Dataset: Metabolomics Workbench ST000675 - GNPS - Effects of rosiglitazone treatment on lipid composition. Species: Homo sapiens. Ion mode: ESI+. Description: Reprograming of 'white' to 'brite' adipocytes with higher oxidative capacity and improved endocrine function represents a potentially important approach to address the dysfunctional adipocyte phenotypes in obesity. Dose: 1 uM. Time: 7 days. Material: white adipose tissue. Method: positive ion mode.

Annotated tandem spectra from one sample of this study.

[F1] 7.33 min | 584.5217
285.2425	37	C17H33O3+
311.2573	77	C19H35O3+
313.2728	81	C19H37O3+
339.2894	40	C21H39O3+
549.4843	100
567.4965	13	C35H67O5+
584.5219	14	C35H70NO5+ precursor
What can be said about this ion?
[M+NH4]+ of DG 32:1, C35H66O5 (rule-based lipid annotation). Only the total of carbons and double bonds is known.

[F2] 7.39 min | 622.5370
325.2745	23	C20H37O3+
327.2892	6	C20H39O3+
335.2595	5	C21H35O3+
337.2737	27	C21H37O3+
339.2966	4
587.5015	100	C38H67O4+
605.5123	17	C38H69O5+
622.5347	46
Identity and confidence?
Level 3: DG 17:1_18:2 | C38H68O5 | [M+NH4]+.

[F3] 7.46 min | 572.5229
285.2425	10	C17H33O3+
299.2576	48	C18H35O3+
313.2746	45	C19H37O3+
327.2905	12	C20H39O3+
537.4870	100	C34H65O4+
555.4982	6	C34H67O5+
572.5271	26	C34H70NO5+ precursor
Annotation?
DG 15:0_16:0, C34H66O5, [M+NH4]+; diacylglycerol by its class-specific fragments.

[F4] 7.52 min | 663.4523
327.0776	3
383.1389	7	C22H24O4P+
439.2034	17	C26H32O4P+
495.2652	50	C30H40O4P+
551.3276	42	C34H48O4P+
607.3898	47	C38H56O4P+
663.4508	100	C42H64O4P+ precursor
What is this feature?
Level 2: Tris(2,4-di-tert-butylphenyl)phosphate | C42H63O4P | [M+H]+ | CC(C)(C)c1ccc(OP(=O)(Oc2ccc(C(C)(C)C)cc2C(C)(C)C)Oc2ccc(C(C)(C)C)cc2C(C)(C)C)c(C(C)(C)C)c1. (Organic acids and derivatives / Organic phosphoric acids and derivatives)

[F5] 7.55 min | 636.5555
263.2380	6	C18H31O+
337.2739	79	C21H37O3+
339.2893	80	C21H39O3+
601.5168	100	C39H69O4+
619.5282	30	C39H71O5+
636.5530	24	C39H74NO5+ precursor
Identity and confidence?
Fragments are those of a diacylglycerol. Mass fits DG 18:1_18:2, C39H70O5, as [M+NH4]+. Double-bond positions are not determined.

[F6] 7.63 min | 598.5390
299.2588	28	C18H35O3+
311.2582	6	C19H35O3+
313.2750	24	C19H37O3+
325.2754	25	C20H37O3+
327.2902	6	C20H39O3+
339.2909	29	C21H39O3+
563.5033	100	C36H67O4+
581.5134	9	C36H69O5+
598.5407	30	C36H72NO5+ precursor
Annotation?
DG 33:1, C36H68O5, [M+NH4]+; diacylglycerol by its class-specific fragments.

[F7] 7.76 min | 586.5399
239.2369	3
313.2735	100	C19H37O3+
551.5022	85	C35H67O4+
569.5128	7	C35H69O5+
586.5388	17	C35H72NO5+ precursor
Identity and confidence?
Fragments are those of a diacylglycerol. Mass fits DG 16:0_16:0, C35H68O5, as [M+NH4]+. Branching and the place of the chain on the backbone are not determined.

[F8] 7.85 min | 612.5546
239.2385	5	C16H31O+
257.2492	3
265.2541	6	C18H33O+
313.2736	74	C19H37O3+
339.2890	79	C21H39O3+
577.5165	100	C37H69O4+
595.5271	12	C37H71O5+
612.5531	12	C37H74NO5+ precursor
Annotation?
Lipid: DG 16:0_18:1 (C37H70O5, [M+NH4]+). Double-bond positions are not determined.

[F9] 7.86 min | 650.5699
327.2910	3
337.2732	36	C21H37O3+
339.2930	7
351.2873	6
353.3072	45	C22H41O3+
377.2739	3
383.3181	9	C23H43O4+
615.5338	100	C40H71O4+
632.6428	4
633.5494	18	C40H73O5+
650.5699	57	C40H76NO5+ precursor
What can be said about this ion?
Head-group and chain ions give diacylglycerol: DG 18:2_19:1, C40H72O5, [M+NH4]+.

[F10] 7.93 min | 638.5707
265.2538	6	C18H33O+
339.2894	90	C21H39O3+
603.5326	100	C39H71O4+
621.5452	15	C39H73O5+
638.5704	15	C39H76NO5+ precursor
What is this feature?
Head-group and chain ions give diacylglycerol: DG 18:1_18:1, C39H72O5, [M+NH4]+.

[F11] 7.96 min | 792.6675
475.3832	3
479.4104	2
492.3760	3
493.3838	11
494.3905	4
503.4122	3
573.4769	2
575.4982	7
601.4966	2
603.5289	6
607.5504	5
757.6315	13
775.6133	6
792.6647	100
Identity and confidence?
Not annotated.

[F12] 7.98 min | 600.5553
299.2583	6	C18H35O3+
313.2737	36	C19H37O3+
327.2895	46	C20H39O3+
341.3044	7	C21H41O3+
565.5195	100	C36H69O4+
583.5286	5	C36H71O5+
600.5591	40	C36H74NO5+ precursor
Best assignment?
Lipid: DG 16:0_17:0 (C36H70O5, [M+NH4]+).

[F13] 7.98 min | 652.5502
245.2272	2
263.2361	7	C18H31O+
353.2680	4	C21H37O4+
355.2852	56	C21H39O4+
379.2847	49	C23H39O4+
381.3007	10	C23H41O4+
407.3157	40	C25H43O4+
409.3314	2	C25H45O4+
465.3951	4	C29H53O4+
547.4719	41	C35H63O4+
575.5042	26	C37H67O4+
635.5276	2	C39H71O6+
652.5492	100	C39H74NO6+ precursor
Identity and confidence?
[M+NH4]+ of TG 36:2, C39H70O6 (rule-based lipid annotation). Only the total of carbons and double bonds is known.

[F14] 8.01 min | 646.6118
250.2539	4	C17H32N+
262.2543	48	C18H32N+
264.2698	10	C18H34N+
280.2646	7	C18H34NO+
387.2913	7
598.5914	3
610.5917	14	C42H76NO+
611.5371	5
628.6035	100	C42H78NO2+
629.5500	14
646.6102	22	C42H80NO3+ precursor
What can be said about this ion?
Ion C42H80NO3+, likely [M+H]+ of C42H79NO3; structure open. Likely class: Sphingolipids. (p = 0.98)

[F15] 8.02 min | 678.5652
263.2381	7	C18H31O+
379.2854	24	C23H39O4+
381.3008	77	C23H41O4+
407.3166	68	C25H43O4+
435.3464	3
463.3787	3
489.3953	11	C31H53O4+
491.4102	13	C31H55O4+
545.4562	4	C35H61O4+
573.4882	68	C37H65O4+
601.5195	14	C39H69O4+
661.5391	14	C41H73O6+
678.5648	100	C41H76NO6+ precursor
Which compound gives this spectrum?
[M+NH4]+ of TG 38:3, C41H72O6 (rule-based lipid annotation).

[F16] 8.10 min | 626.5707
313.2749	7	C19H37O3+
327.2901	41	C20H39O3+
339.2905	42	C21H39O3+
353.3049	7	C22H41O3+
591.5342	100	C38H71O4+
609.5416	7
626.5685	31	C38H76NO5+ precursor
Which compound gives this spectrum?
diacylglycerol; DG 17:0_18:1; C38H72O5; [M+NH4]+.

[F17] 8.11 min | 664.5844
337.2747	19	C21H37O3+
339.2915	11	C21H39O3+
341.3060	3
365.3045	10	C23H41O3+
367.3218	22	C23H43O3+
629.5502	100	C41H73O4+
647.5589	17	C41H75O5+
664.5855	37	C41H78NO5+ precursor
Best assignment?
[M+NH4]+ of DG 38:3, C41H74O5 (rule-based lipid annotation).

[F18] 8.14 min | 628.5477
155.1441	3
183.1753	3
355.2848	10	C21H39O4+
383.3164	45	C23H43O4+
411.3475	100	C25H47O4+
439.3785	74	C27H51O4+
467.4094	25	C29H55O4+
495.4410	10	C31H59O4+
593.5383	11
628.5493	96	C37H74NO6+ precursor
Annotation?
triacylglycerol; TG 34:0; C37H70O6; [M+NH4]+. Only the total of carbons and double bonds is known.

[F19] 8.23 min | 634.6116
250.2522	5	C17H32N+
262.2526	53	C18H32N+
280.2624	8	C18H34NO+
586.5878	3
598.5899	12	C41H76NO+
616.6004	100	C41H78NO2+
634.6063	20
What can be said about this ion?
Ion C41H80NO3+, likely [M+H]+ of C41H79NO3; structure open. (p = 0.99)

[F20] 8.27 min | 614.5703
313.2738	60	C19H37O3+
341.3050	66	C21H41O3+
579.5323	100	C37H71O4+
597.5423	6	C37H73O5+
614.5707	22	C37H76NO5+ precursor
Annotation?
[M+NH4]+ of DG 16:0_18:0, C37H72O5 (rule-based lipid annotation).
